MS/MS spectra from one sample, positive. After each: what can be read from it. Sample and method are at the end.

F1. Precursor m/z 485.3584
81.071 1, 84.081 8 "C5H10N+", 102.092 92 "C5H12NO+", 103.096 5, 123.118 7, 128.107 6 "C7H14NO+", 140.070 3, 184.170 40 "C11H22NO+", 185.176 4, 202.110 7, 302.196 13 "C15H28NO5+", 303.203 1, 324.219 1, 345.241 2, 385.269 7 "C20H37N2O5+", 485.358 100 "precursor"
ID: C26H49N2O6+; most likely C26H48N2O6 as [M+H]+. No structure assigned. Likely class: Piperidines. Observed at 67 s.
Candidates for C26H48N2O6 [M+H]+, with the chance of each: 0.49 CC1(C)CC(OC(=O)CCC(=O)OC2CC(C)(C)N(CCO)C(C)(C)C2)CC(C)(C)N1CCO; 0.05 CCON1C(C)(C)CC(OC(=O)CCC(=O)OC2CC(C)(C)N(OCC)C(C)(C)C2)CC1(C)C; 0.46 other

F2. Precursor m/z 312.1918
81.034 2, 83.050 1, 83.061 2, 84.045 1, 91.055 1, 93.046 1, 95.061 6 "C5H7N2+", 110.072 23 "C5H8N3+", 111.075 1, 112.088 4, 114.093 1, 116.072 1, 123.082 1, 125.061 1, 127.076 1, 139.040 1, 151.039 19 "C8H7O3+", 156.077 7 "C6H10N3O2+", 169.051 1, 195.066 1, 197.131 1, 215.140 6 "C10H19N2O3+", 217.077 1, 221.168 4, 239.178 1, 248.179 1, 249.128 3, 251.179 4, 266.159 3, 266.186 63 "C14H24N3O2+", 267.190 12, 268.204 3, 294.184 1, 295.088 1, 295.123 1, 312.191 100 "precursor"
ID: C15H26N3O4+; most likely C15H25N3O4 as [M+H]+. No structure assigned. Observed at 72 s.
Candidates for C15H25N3O4 [M+H]+, with the chance of each: 0.09 CCCCCC1OC(O)CC1n1cnc(CC(N)C(=O)O)c1; 0.06 O=C(CCCCCCCCO)NC(Cc1cnc[nH]1)C(=O)O (in silico); 0.85 other

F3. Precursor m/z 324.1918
85.030 1, 95.061 18 "C5H7N2+", 95.087 1, 107.062 1, 110.072 9 "C5H8N3+", 120.082 1, 122.073 1, 124.087 9 "C6H10N3+", 133.078 1, 138.105 4, 139.113 2, 156.077 17 "C6H10N3O2+", 168.077 18 "C7H10N3O2+", 169.083 2, 206.092 3 "C10H12N3O2+", 212.068 1, 233.167 1, 236.180 1, 251.175 4 "C14H23N2O2+", 280.170 1, 306.151 1, 306.184 1, 307.158 1, 324.192 100 "precursor"
ID: Tentative composition C16H26N3O4+. Observed at 73 s.

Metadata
Species: Homo sapiens
MS platform: Q Exactive
Preparation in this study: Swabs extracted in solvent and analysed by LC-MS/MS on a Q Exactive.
Material: skin swab
Study: MS Group 3 through 3
Accession: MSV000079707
